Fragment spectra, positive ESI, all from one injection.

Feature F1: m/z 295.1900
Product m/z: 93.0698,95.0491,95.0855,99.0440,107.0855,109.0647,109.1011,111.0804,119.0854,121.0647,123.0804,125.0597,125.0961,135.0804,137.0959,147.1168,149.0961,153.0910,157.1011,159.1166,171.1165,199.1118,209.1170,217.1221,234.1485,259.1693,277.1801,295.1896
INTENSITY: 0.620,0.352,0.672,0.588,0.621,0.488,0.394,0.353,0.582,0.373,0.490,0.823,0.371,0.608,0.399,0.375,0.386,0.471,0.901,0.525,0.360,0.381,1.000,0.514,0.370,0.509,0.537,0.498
annotation: C7H9+,C6H7O+,C7H11+,C5H7O2+,C8H11+,C7H9O+,C8H13+,C7H11O+,C9H11+,C8H9O+,C8H11O+,C7H9O2+,C8H13O+,C9H11O+,C9H13O+,C11H15+,C10H13O+,C9H13O2+,C12H13+,C12H15+,-,C14H15O+ (C3H12O3 lost),C12H17O3+ (C5H10O lost),C14H17O2+ (C3H10O2 lost),-,C17H23O2+ (2 H2O lost),C17H25O3+ (H2O lost),C17H27O4+ (precursor)
C17H27O4+; most likely C17H26O4 as [M+H]+. No structure assigned. RT = 3.6 min

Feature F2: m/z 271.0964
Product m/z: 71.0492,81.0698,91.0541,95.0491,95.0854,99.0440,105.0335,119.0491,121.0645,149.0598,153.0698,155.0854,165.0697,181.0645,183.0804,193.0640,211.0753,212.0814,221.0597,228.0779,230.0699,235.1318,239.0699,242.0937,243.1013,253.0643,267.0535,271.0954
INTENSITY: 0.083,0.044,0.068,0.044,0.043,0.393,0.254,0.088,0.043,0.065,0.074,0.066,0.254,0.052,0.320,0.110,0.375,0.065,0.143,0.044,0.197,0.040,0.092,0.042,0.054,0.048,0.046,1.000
annotation: C4H7O+,C6H9+,C7H7+,C6H7O+,-,C5H7O2+,C7H5O+,C8H7O+,C8H9O+,C9H9O2+,C12H9+,C12H11+,C13H9+,C13H9O+ (C3H6O3 lost),C13H11O+ (C3H4O3 lost),C14H9O+ (C2H6O3 lost),C14H11O2+ (C2H4O2 lost),-,C15H9O2+ (CH6O2 lost),C14H12O3+•,-,-,C15H11O3+ (CH4O lost),C15H14O3+•,C15H15O3+ (CO lost),-,-,C16H15O4+ (precursor)
Composition C16H15O4+; not identified further. Class: Stilbenes. RT = 3.6 min

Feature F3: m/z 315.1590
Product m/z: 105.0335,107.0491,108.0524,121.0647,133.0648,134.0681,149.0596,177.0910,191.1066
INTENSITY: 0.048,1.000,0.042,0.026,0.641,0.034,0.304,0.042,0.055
annotation: -,C7H7O+,-,C8H9O+,C9H9O+,-,-,-,-
[M+H]+ of C19H22O4. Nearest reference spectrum Platyphyllonol, O=C(CCc1ccc(O)cc1)CC(O)CCc1ccc(O)cc1; the fit is partial, so an isomer is as likely. Belongs to Phenylpropanoids and polyketides / Diarylheptanoids. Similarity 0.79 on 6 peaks. RT = 3.6 min

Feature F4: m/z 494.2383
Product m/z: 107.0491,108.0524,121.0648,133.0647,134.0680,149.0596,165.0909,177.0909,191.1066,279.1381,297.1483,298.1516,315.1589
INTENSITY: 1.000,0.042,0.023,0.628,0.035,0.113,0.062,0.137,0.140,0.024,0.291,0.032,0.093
annotation: C7H7O+,-,C8H9O+,C9H9O+,-,C9H9O2+,C10H13O2+,C11H13O2+,C12H15O2+,-,C19H21O3+,-,C19H23O4+
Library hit: 1,7-bis(4-hydroxyphenyl)-5-[(2R,3R,4S,5S,6R)-3,4,5-trihydroxy-6-(hydroxymethyl)oxan-2-yl]oxyheptan-3-one; C25H32O9; [M+NH4]+; O=C(CCc1ccc(O)cc1)CC(CCc1ccc(O)cc1)OC1OC(CO)C(O)C(O)C1O. No standard was run, so an isomer is possible. RT = 3.6 min

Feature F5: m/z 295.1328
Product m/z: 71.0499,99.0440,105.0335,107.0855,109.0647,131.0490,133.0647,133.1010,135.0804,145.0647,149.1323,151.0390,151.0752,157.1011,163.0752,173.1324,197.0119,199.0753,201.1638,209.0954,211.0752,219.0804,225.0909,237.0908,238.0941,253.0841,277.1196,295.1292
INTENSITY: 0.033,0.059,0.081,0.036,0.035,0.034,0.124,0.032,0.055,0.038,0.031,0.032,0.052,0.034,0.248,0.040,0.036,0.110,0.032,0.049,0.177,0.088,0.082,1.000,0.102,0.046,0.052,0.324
annotation: -,C5H7O2+,C7H5O+,-,-,-,C9H9O+,-,C9H11O+,-,-,-,C9H11O2+,-,C10H11O2+,-,-,C13H11O2+ (C6H8O lost),-,C15H13O+ (C4H6O2 lost),C14H11O2+ (C5H8O lost),C16H11O+ (C3H8O2 lost),C15H13O2+ (C4H6O lost),C16H13O2+ (C3H6O lost),-,-,-,C19H19O3+ (precursor)
Composition C19H19O3+; not identified further. RT = 3.7 min

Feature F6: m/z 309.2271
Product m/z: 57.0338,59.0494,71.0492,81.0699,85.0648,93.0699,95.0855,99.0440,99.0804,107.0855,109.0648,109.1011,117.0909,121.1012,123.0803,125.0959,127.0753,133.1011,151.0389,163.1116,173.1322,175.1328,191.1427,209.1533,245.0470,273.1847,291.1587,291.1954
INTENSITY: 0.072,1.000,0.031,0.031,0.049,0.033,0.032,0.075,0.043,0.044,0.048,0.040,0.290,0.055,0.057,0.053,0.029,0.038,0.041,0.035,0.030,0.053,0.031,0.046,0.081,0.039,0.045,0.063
annotation: C3H5O+,C3H7O+,-,-,C5H9O+,-,-,C5H7O2+,C6H11O+,C8H11+,C7H9O+,C8H13+,C6H13O2+,C9H13+,C8H11O+,C8H13O+,-,-,-,-,-,C9H19O3+,-,C13H21O2+,-,-,-,-
C15H33O6+; most likely C15H32O6 as [M+H]+. No structure assigned. RT = 3.7 min.
Structure candidates for C15H32O6 [M+H]+, most likely first: PPG (5), CC(O)COC(C)COC(C)COC(C)COC(C)CO: 12% | other: 88%

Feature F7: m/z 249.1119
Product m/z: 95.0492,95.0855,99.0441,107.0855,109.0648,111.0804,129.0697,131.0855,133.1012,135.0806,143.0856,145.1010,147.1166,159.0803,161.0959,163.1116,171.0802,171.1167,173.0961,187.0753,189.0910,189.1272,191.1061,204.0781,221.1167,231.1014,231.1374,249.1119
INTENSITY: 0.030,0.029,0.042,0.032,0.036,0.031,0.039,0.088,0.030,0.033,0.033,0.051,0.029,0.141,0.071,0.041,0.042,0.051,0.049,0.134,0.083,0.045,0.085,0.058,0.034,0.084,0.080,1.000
annotation: C6H7O+,C7H11+,C5H7O2+,C8H11+,C7H9O+,C7H11O+,C10H9+,C10H11+,C10H13+,C9H11O+,C11H11+,C11H13+,C11H15+,C11H11O+ (C3H6O3 lost),C11H13O+ (C3H4O3 lost),C11H15O+ (C3H2O3 lost),C12H11O+ (C2H6O3 lost),C13H15+ (CH2O4 lost),C12H13O+ (C2H4O3 lost),C12H11O2+ (C2H6O2 lost),C12H13O2+ (C2H4O2 lost),-,C12H15O2+ (C2H2O2 lost),C12H12O3+•,C13H17O3+ (CO lost),C14H15O3+ (H2O lost),-,C14H17O4+ (precursor)
Composition C14H17O4+; not identified further. RT = 3.7 min

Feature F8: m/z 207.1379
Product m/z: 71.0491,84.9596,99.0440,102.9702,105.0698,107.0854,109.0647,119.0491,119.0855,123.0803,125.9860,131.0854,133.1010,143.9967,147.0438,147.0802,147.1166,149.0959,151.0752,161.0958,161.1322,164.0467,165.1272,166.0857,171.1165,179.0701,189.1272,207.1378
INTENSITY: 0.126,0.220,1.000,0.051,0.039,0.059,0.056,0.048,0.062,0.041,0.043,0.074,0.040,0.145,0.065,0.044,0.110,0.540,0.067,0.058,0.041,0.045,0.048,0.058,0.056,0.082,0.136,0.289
annotation: C4H7O+,-,C5H7O2+,-,-,C8H11+,C7H9O+ (C6H10O lost),C8H7O+ (C5H12O lost),C9H11+ (C4H8O2 lost),C8H11O+ (C5H8O lost),-,C10H11+ (C3H8O2 lost),-,-,-,C10H11O+ (C3H8O lost),C11H15+ (C2H4O2 lost),C10H13O+ (C3H6O lost),C9H11O2+ (C4H8 lost),C11H13O+ (C2H6O lost),C12H17+ (CH2O2 lost),-,C11H17O+ (C2H2O lost),-,C13H15+ (2 H2O lost),-,C13H17O+ (H2O lost),C13H19O2+ (precursor)
Composition C13H19O2+; not identified further. RT = 3.7 min

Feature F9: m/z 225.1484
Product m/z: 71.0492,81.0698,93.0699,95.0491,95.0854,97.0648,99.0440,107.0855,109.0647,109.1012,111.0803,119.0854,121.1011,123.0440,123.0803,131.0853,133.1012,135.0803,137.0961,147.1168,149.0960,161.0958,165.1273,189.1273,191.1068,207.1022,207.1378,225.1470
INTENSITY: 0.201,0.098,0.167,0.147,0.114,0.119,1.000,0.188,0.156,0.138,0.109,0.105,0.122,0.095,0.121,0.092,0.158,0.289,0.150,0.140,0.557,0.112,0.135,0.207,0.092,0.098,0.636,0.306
annotation: C4H7O+,C6H9+,C7H9+,C6H7O+,C7H11+,C6H9O+,C5H7O2+,C8H11+,C7H9O+,C8H13+,C7H11O+,C9H11+,C9H13+,C7H7O2+,C8H11O+,C10H11+ (C3H10O3 lost),C10H13+ (C3H8O3 lost),C9H11O+ (C4H10O2 lost),C9H13O+ (C4H8O2 lost),C11H15+ (C2H6O3 lost),C10H13O+ (C3H8O2 lost),C11H13O+ (C2H8O2 lost),C11H17O+ (C2H4O2 lost),C13H17O+ (2 H2O lost),C12H15O2+ (CH6O lost),-,C13H19O2+ (H2O lost),C13H21O3+ (precursor)
C13H21O3+; most likely C13H20O3 as [M+H]+. No structure assigned. RT = 3.7 min

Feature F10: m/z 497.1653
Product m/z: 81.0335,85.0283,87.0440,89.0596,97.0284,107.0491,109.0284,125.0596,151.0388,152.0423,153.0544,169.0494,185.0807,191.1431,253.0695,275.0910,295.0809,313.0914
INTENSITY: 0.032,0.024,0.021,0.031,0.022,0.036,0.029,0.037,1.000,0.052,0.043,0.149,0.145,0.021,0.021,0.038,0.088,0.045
annotation: -,-,-,-,-,-,-,-,C8H7O3+,-,C8H9O3+,C8H9O4+,C9H13O4+,-,-,-,C14H15O7+,C14H17O8+
Composition C23H29O12+; not identified further. Class: Tannins. RT = 3.7 min

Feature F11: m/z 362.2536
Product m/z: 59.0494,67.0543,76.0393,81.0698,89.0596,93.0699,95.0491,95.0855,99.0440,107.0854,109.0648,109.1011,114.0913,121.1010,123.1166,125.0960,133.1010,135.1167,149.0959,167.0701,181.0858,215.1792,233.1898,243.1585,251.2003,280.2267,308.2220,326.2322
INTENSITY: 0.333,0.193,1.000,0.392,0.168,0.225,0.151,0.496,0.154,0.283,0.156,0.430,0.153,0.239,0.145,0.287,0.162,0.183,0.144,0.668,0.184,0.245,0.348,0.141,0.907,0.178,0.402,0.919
annotation: C3H7O+,C5H7+,C2H6NO2+,C6H9+,C4H9O2+,C7H9+,C6H7O+,C7H11+,C5H7O2+,C8H11+,C7H9O+,C8H13+,C6H12NO+,C9H13+,C9H15+,C8H13O+,C10H13+,C10H15+,C10H13O+,C9H11O3+,C10H13O3+,C16H23+,C16H25O+,C13H23O4+,C16H27O2+,C17H30NO2+ (CH6O4 lost),C18H30NO3+ (3 H2O lost),C18H32NO4+ (2 H2O lost)
C18H36NO6+; most likely C18H35NO6 as [M+H]+. No structure assigned. Class: Carboxylic acids and derivatives. RT = 3.8 min.
Structure candidates for C18H35NO6 [M+H]+, most likely first: O=C(O)CNC(=O)CCCCCCCC(O)C(O)CCCCCCO (in silico): 18% | other: 82%

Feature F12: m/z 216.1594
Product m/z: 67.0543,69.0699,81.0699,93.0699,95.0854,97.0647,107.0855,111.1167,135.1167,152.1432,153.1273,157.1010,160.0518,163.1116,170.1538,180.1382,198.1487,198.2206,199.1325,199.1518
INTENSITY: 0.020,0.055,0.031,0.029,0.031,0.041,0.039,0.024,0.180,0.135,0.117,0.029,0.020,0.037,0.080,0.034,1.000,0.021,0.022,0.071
annotation: C5H7+,C5H9+,C6H9+,C7H9+,C7H11+,C6H9O+,C8H11+,C8H15+,C10H15+ (CH7NO3 lost),C10H18N+ (CH2O2 + H2O lost),C10H17O+ (CH5NO2 lost),-,-,C11H15O+ (2 H2O + NH3 lost),C10H20NO+ (CH2O2 lost),C11H18NO+ (2 H2O lost),C11H20NO2+ (H2O lost),-,C11H19O3+ (NH3 lost),-
Level 3: related to the [M+H]+ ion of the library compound, CCCC(C)CC(CN)CC(=O)O, with +CO (+27.9949 Da). Formula C11H21NO3, [M+H]+. The formula is firmer than the structure. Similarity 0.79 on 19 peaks. RT = 3.8 min

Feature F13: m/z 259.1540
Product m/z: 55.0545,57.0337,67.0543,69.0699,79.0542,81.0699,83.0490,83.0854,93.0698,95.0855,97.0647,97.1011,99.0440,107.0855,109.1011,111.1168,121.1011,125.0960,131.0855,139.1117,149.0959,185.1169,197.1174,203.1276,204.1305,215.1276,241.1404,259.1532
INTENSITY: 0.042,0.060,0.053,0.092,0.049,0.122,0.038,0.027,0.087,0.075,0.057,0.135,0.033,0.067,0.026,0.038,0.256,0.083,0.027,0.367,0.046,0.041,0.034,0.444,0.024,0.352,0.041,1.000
annotation: C4H7+,C3H5O+,C5H7+,C5H9+,C6H7+,C6H9+,C5H7O+,C6H11+,C7H9+,C7H11+,C6H9O+,C7H13+,C5H7O2+,C8H11+,C8H13+,C8H15+,C9H13+,C8H13O+,C10H11+,C9H15O+,C10H13O+,C10H17O3+ (C3H6O2 lost),C11H17O3+ (C2H6O2 lost),C10H19O4+ (C3H4O lost),-,C11H19O4+ (C2H4O lost),-,C13H23O5+ (precursor)
Tentative composition C13H23O5+. RT = 3.8 min.
Structure candidates for C13H22O5 [M+H]+, most likely first: 10-(oxiran-2-ylmethoxy)-10-oxodecanoic acid, O=C(O)CCCCCCCCC(=O)OCC1CO1: 21% | other: 79%

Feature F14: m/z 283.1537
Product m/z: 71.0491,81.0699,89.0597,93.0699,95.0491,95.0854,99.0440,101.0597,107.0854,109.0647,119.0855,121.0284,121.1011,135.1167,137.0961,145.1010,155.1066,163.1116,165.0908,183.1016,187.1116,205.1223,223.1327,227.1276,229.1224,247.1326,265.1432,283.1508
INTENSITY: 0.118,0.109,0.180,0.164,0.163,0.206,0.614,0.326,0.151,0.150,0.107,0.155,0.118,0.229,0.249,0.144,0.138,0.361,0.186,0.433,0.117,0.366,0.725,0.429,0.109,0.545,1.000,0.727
Unknown. RT = 3.8 min

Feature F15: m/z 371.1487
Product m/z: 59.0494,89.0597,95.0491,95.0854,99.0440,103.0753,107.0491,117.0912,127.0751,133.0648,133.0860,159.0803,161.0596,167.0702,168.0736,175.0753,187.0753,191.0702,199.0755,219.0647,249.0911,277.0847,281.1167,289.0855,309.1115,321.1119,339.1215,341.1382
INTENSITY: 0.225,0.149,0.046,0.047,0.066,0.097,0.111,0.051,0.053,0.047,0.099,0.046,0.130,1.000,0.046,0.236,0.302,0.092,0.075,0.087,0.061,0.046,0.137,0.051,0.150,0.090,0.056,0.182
annotation: C3H7O+,-,C6H7O+,C7H11+,C5H7O2+,C5H11O2+,C7H7O+,C6H13O2+,C7H11O2+,C9H9O+,-,C11H11O+,C10H9O2+,C9H11O3+,-,C11H11O2+,C12H11O2+,C11H11O3+,C13H11O2+,C12H11O4+,C17H13O2+,C18H13O3+ (C3H10O3 lost),C18H17O3+ (C3H6O3 lost),C19H13O3+ (C2H10O3 lost),C19H17O4+ (C2H6O2 lost),C20H17O4+ (CH6O2 lost),C20H19O5+ (CH4O lost),C20H21O5+ (CH2O lost)
Composition C21H23O6+; not identified further. RT = 3.8 min

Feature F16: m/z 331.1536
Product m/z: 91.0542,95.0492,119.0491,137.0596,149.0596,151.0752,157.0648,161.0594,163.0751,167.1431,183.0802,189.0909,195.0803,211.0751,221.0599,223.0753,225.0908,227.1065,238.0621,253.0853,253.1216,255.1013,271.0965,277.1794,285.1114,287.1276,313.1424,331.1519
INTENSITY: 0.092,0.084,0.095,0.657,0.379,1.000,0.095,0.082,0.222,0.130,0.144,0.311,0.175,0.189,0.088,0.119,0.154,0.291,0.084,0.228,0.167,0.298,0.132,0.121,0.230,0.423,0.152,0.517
annotation: C7H7+,C6H7O+,C8H7O+,C8H9O2+,C9H9O2+,C9H11O2+,C11H9O+,C10H9O2+,C10H11O2+,C11H19O+,C13H11O+,C12H13O2+,C14H11O+,C14H11O2+,-,-,C15H13O2+,C15H15O2+,-,C16H13O3+ (C3H10O2 lost),C17H17O2+ (C2H6O3 lost),C16H15O3+ (C3H8O2 lost),C16H15O4+ (C3H8O lost),-,C17H17O4+ (C2H6O lost),C17H19O4+ (C2H4O lost),C19H21O4+ (H2O lost),C19H23O5+ (precursor)
Composition C19H23O5+; not identified further. RT = 3.8 min

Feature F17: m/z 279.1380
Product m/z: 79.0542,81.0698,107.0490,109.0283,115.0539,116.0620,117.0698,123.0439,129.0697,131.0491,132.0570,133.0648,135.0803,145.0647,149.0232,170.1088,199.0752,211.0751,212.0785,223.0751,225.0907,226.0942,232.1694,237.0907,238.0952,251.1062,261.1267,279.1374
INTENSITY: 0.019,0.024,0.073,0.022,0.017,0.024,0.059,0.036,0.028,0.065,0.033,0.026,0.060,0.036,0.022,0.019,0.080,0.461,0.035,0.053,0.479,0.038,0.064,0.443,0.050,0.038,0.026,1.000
annotation: -,C6H9+,C7H7O+,C6H5O2+,-,-,C9H9+,C7H7O2+,C10H9+,C9H7O+,-,C9H9O+,C9H11O+,C10H9O+,-,-,C13H11O2+ (C6H8 lost),C14H11O2+ (C5H8 lost),-,C15H11O2+ (C4H8 lost),C15H13O2+ (C4H6 lost),-,-,C16H13O2+ (C3H6 lost),-,C17H15O2+ (C2H4 lost),C19H17O+ (H2O lost),C19H19O2+ (precursor)
Composition C19H19O2+; not identified further. RT = 3.8 min

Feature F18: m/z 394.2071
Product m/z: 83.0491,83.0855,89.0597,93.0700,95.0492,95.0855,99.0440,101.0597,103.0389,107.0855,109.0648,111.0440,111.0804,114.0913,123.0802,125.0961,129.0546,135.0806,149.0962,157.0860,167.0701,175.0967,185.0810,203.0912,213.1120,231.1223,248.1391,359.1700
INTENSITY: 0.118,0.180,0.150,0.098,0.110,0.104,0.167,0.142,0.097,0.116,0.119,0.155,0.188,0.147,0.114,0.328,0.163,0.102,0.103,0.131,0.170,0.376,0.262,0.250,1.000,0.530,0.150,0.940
annotation: C5H7O+,C6H11+,C4H9O2+,C7H9+,C6H7O+,C7H11+,C5H7O2+,C5H9O2+,C4H7O3+,C8H11+,C7H9O+,C6H7O2+,C7H11O+,-,C8H11O+,C8H13O+,C6H9O3+,C9H11O+,C10H13O+,C8H13O3+,C9H11O3+,C8H15O4+,C9H13O4+,C9H15O5+,C11H17O4+,C11H19O5+,-,C17H27O8+ (H2O + NH3 lost)
C17H32NO9+; most likely C17H28O9 as [M+NH4]+. No structure assigned. RT = 3.9 min

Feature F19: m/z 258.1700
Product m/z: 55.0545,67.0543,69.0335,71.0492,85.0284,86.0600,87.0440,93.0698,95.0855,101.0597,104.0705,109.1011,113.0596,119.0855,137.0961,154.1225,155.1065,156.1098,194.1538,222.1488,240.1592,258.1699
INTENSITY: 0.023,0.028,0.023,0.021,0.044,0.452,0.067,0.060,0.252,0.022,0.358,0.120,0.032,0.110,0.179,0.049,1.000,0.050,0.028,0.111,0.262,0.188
annotation: -,-,-,-,C4H5O2+,C4H8NO+,C4H7O2+,C7H9+,C7H11+,-,C4H10NO2+,C8H13+,-,C9H11+,C9H13O+,C9H16NO+,C9H15O2+,-,-,C13H20NO2+ (2 H2O lost),C13H22NO3+ (H2O lost),C13H24NO4+ (precursor)
C13H24NO4+; most likely C13H23NO4 as [M+H]+. No structure assigned. RT = 3.9 min

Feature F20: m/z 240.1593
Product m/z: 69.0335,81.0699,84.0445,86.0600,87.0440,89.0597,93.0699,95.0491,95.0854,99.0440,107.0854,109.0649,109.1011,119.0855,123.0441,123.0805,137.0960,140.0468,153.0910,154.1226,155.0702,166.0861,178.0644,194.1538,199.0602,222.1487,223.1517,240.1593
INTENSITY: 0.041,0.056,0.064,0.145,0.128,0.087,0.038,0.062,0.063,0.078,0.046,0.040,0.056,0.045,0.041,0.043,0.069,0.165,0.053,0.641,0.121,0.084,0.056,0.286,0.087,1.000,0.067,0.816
annotation: C4H5O+,C6H9+,C4H6NO+,C4H8NO+,C4H7O2+,-,-,C6H7O+,C7H11+,C5H7O2+,C8H11+,C7H9O+,C8H13+,C9H11+,C7H7O2+,C8H11O+,C9H13O+,C7H8O3+•,C9H13O2+ (C4H9NO lost),C9H16NO+ (C4H6O2 lost),C8H11O3+ (C5H11N lost),C9H12NO2+ (C4H10O lost),-,C12H20NO+ (CH2O2 lost),-,C13H20NO2+ (H2O lost),-,C13H22NO3+ (precursor)
Composition C13H22NO3+; not identified further. RT = 3.9 min

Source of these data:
Source given for the study: built environment
Mass spectrometer: Q Exactive
Extract: 50% ethanol
Surface location: couch_Rarmrest
Material: cloth surface swab
Setting: office building
Method: C18 positive ESI Q Exactive Plus
Data set: Environmental metabolome of science and office buildings
